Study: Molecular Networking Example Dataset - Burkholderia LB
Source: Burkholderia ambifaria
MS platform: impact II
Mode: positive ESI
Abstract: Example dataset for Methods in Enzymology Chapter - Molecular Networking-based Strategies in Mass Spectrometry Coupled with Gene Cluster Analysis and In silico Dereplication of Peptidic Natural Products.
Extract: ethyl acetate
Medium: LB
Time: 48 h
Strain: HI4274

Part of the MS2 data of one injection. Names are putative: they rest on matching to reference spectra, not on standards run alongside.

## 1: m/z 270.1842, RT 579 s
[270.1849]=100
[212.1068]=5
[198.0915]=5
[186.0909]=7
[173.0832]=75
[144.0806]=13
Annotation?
Assigned ions: 186.0909 C12H12NO+, 144.0806 C10H10N+. C18H24NO+; most likely C18H23NO as [M+H]+. No structure assigned. Class: Quinolines and derivatives. (p = 0.96).
Chance of each structure for C18H23NO [M+H]+: 3-methyl-2-[(E)-oct-2-enyl]-1H-quinolin-4-one, CCCCCC=CCc1[nH]c2ccccc2c(=O)c1C, p=0.50 | 2-methyl-3-[(E)-oct-1-enyl]-1H-quinolin-4-one, CCCCCCC=Cc1c(C)[nH]c2ccccc2c1=O, p=0.09 | 2-(2-methylbutan-2-yl)-2,3,4,10-tetrahydro-1H-acridin-9-one, CCC(C)(C)C1CCc2[nH]c3ccccc3c(=O)c2C1, p=0.03 | none of these, p=0.38

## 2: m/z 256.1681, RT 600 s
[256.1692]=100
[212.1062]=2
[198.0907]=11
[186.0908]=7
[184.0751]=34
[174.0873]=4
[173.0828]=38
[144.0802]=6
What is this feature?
Level 2: 2-(2-Heptenyl)-3-methyl-4-quinolinol | C17H21NO | [M+H]+ | CCCCC=CCc1[nH]c2ccccc2c(=O)c1C. Belongs to Quinolines and derivatives.

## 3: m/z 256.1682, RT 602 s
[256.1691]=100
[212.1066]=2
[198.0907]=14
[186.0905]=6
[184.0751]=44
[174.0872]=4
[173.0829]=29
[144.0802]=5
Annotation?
Assigned ions: 212.1066 C14H14NO+, 198.0907 C13H12NO+, 186.0905 C12H12NO+, 184.0751 C12H10NO+, 144.0802 C10H10N+. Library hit: 2-(2-Heptenyl)-3-methyl-4-quinolinol; C17H21NO; [M+H]+; CCCCC=CCc1[nH]c2ccccc2c(=O)c1C. Class: Quinolines and derivatives.

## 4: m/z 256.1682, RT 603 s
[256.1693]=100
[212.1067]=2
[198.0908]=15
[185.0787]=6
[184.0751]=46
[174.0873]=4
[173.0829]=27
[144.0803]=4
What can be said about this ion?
Main product ions: 212.1067 C14H14NO+, 198.0908 C13H12NO+, 184.0751 C12H10NO+, 144.0803 C10H10N+. C17H21NO, [M+H]+: 2-(2-Heptenyl)-3-methyl-4-quinolinol or an isomer (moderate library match). CCCCC=CCc1[nH]c2ccccc2c(=O)c1C. Belongs to Organoheterocyclic compounds / Quinolines and derivatives.

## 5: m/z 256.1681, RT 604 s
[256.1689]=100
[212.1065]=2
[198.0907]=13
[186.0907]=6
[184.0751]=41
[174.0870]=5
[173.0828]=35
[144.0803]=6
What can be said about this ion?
Peaks explained: 212.1065 C14H14NO+, 198.0907 C13H12NO+, 186.0907 C12H12NO+, 184.0751 C12H10NO+, 144.0803 C10H10N+. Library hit: 2-(2-Heptenyl)-3-methyl-4-quinolinol; C17H21NO; [M+H]+; CCCCC=CCc1[nH]c2ccccc2c(=O)c1C. (Organoheterocyclic compounds / Quinolines and derivatives)

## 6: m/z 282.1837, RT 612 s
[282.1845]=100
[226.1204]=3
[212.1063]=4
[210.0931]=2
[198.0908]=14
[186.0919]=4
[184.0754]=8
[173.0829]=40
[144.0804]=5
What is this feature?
C19H24NO+; most likely C19H23NO as [M+H]+. No structure assigned. Class: Quinolines and derivatives. (p = 0.94).
Chance of each structure for C19H23NO [M+H]+: CCCC=CCC=CCc1[nH]c2ccccc2c(=O)c1C (in silico), p=0.12 | none of these, p=0.88

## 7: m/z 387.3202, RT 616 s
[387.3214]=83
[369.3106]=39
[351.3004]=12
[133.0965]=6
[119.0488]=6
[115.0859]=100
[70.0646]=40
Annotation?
Neutral losses: H2O (water) to 369.3106, H4O2 (two waters) to 351.3004. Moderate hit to 3-hydroxyhexadecanoyl ornithine, C(CCCCC)CCCCCCCC(O)CC(=O)NC(CCCN)C(=O)O; C21H42N2O4 as [M+H]+. The formula is firmer than the structure. Ambiguous: (3-hydroxypentadecanoyl)lysine fits too.

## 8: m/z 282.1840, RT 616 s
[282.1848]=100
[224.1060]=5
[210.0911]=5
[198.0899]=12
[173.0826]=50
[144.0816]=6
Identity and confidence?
Main product ions: 224.1060 C15H14NO+, 198.0899 C13H12NO+, 144.0816 C10H10N+. C19H24NO+; most likely C19H23NO as [M+H]+. No structure assigned. (p = 0.75)

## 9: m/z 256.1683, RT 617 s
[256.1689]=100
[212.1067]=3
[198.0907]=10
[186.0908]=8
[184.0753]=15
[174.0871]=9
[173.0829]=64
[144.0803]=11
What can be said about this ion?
C17H21NO, seen as [M+H]+. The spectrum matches 2-(2-Heptenyl)-3-methyl-4-quinolinol, CCCCC=CCc1[nH]c2ccccc2c(=O)c1C (MSI level 2). Belongs to Organoheterocyclic compounds > Quinolines and derivatives.

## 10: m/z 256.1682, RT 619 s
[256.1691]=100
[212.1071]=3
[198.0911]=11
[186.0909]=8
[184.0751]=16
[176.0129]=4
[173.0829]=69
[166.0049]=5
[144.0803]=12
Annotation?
Main product ions: 198.0911 C13H12NO+, 184.0751 C12H10NO+, 144.0803 C10H10N+. Composition C17H22NO+; not identified further. Class: Quinolines and derivatives. (p = 1.00)

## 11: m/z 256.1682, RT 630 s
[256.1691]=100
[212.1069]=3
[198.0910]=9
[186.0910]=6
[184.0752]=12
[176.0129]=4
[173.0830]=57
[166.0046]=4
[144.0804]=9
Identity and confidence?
Composition C17H22NO+; not identified further. Class: Quinolines and derivatives. (p = 1.00)

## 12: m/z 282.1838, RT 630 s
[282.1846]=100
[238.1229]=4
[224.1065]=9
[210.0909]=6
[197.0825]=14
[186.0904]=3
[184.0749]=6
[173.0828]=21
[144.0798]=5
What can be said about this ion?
C19H24NO+ fits the precursor and fragments; [M+H]+ of C19H23NO. Structure not assigned.

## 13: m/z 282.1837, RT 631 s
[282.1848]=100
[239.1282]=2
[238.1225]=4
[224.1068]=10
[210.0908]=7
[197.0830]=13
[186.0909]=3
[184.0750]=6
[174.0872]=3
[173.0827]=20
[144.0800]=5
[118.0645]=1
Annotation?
Assigned ions: 238.1225 C16H16NO+, 224.1068 C15H14NO+, 210.0908 C14H12NO+, 186.0909 C12H12NO+, 184.0750 C12H10NO+, 144.0800 C10H10N+. C19H24NO+; most likely C19H23NO as [M+H]+. No structure assigned. Class: Quinolines and derivatives. (p = 0.91).
Chance of each structure: CCCCC=CC=CCc1[nH]c2ccccc2c(=O)c1C as [M+H]+ (in silico), p=0.16 | 1-hydroxy-3-methyl-2-[(E)-non-2-enyl]quinolin-4-one, CCCCCCC=CCc1c(C)c(=O)c2ccccc2n1O as [M+H-H2O]+, p=0.04 | none of these, p=0.80

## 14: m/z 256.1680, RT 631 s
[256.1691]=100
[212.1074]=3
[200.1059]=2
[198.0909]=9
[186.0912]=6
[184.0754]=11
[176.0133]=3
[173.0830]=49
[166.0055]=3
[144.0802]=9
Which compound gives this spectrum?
Fragments: 198.0909 C13H12NO+, 184.0754 C12H10NO+, 144.0802 C10H10N+. C17H21NO, seen as [M+H]+. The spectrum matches 2-(2-Heptenyl)-3-methyl-4-quinolinol, C(C=CCc1[nH]c2ccccc2c(=O)c1C)CCC (MSI level 2). (Organoheterocyclic compounds / Quinolines and derivatives)

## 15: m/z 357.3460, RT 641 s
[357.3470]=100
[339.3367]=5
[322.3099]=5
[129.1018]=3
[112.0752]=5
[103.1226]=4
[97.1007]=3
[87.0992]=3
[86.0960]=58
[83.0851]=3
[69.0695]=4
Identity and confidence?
Fragment formulas: 322.3099 C21H40NO+, 112.0752 C6H10NO+, 86.0960 C5H12N+. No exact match. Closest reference: 3-hydroxytetradecanoyl cadaverine, CCCCCCCCCCCC(O)CC(=O)NCCCCCN ([M+H]+ 329.3163), shifted by +28.0313 (+C2H4). Formula C21H44N2O2, [M+H]+. Likely change: C2H4 more (chain two carbons longer, or two methyls). The formula is firmer than the structure.

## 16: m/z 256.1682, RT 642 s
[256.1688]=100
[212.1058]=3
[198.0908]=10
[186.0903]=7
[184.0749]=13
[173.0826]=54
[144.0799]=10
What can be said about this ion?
Peaks explained: 198.0908 C13H12NO+, 186.0903 C12H12NO+, 184.0749 C12H10NO+, 144.0799 C10H10N+. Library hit: 2-(2-Heptenyl)-3-methyl-4-quinolinol; C17H21NO; [M+H]+; CCCCC=CCc1[nH]c2ccccc2c(=O)c1C. Class: Organoheterocyclic compounds / Quinolines and derivatives.

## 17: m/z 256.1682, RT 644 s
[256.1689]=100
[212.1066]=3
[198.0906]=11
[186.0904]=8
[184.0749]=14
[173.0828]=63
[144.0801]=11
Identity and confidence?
Assigned ions: 212.1066 C14H14NO+, 198.0906 C13H12NO+, 186.0904 C12H12NO+, 184.0749 C12H10NO+, 144.0801 C10H10N+. Neutral formula C17H21NO ([M+H]+); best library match 2-(2-Heptenyl)-3-methyl-4-quinolinol, SMILES CCCCC=CCc1[nH]c2ccccc2c(=O)c1C. (Organoheterocyclic compounds > Quinolines and derivatives)

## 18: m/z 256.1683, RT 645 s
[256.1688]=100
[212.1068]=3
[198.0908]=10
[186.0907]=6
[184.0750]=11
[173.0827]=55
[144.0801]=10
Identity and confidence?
Fragments: 212.1068 C14H14NO+, 198.0908 C13H12NO+, 186.0907 C12H12NO+, 184.0750 C12H10NO+, 144.0801 C10H10N+. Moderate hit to 2-(2-Heptenyl)-3-methyl-4-quinolinol, CCCCC=CCc1[nH]c2ccccc2c(=O)c1C; C17H21NO as [M+H]+. The formula is firmer than the structure. Compound class: Organoheterocyclic compounds > Quinolines and derivatives.

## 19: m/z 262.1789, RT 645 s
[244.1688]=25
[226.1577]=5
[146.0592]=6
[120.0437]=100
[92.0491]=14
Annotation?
Peaks explained: 244.1688 C16H22NO+, 146.0592 C9H8NO+, 120.0437 C7H6NO+, 92.0491 C6H6N+. Composition C16H24NO2+; not identified further. (p = 0.99)

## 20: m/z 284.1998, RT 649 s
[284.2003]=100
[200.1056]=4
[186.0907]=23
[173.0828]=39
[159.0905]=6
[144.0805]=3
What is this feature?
Assigned ions: 200.1056 C13H14NO+, 186.0907 C12H12NO+, 144.0805 C10H10N+. C19H26NO+; most likely C19H25NO as [M+H]+. No structure assigned. Class: Quinolines and derivatives. (p = 0.97).
Chance of each structure for C19H25NO [M+H]+: 3-methyl-2-[(E)-non-2-enyl]-1H-quinolin-4-one, CCCCCCC=CCc1[nH]c2ccccc2c(=O)c1C, p=0.48 | none of these, p=0.52

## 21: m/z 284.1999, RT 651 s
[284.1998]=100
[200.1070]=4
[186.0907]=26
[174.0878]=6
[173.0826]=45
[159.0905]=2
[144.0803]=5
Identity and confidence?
Peaks explained: 200.1070 C13H14NO+, 186.0907 C12H12NO+, 144.0803 C10H10N+. C19H26NO+; most likely C19H25NO as [M+H]+. No structure assigned. Class: Quinolines and derivatives. (p = 0.97).
Chance of each structure for C19H25NO [M+H]+: 3-methyl-2-[(E)-non-2-enyl]-1H-quinolin-4-one, CCCCCCC=CCc1[nH]c2ccccc2c(=O)c1C, p=0.48 | none of these, p=0.52

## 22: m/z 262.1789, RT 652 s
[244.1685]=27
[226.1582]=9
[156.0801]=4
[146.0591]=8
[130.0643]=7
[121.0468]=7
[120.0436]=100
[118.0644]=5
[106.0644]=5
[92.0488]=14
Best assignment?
Main product ions: 244.1685 C16H22NO+, 226.1582 C16H20N+, 120.0436 C7H6NO+, 92.0488 C6H6N+. Composition C16H24NO2+; not identified further. (p = 0.99)
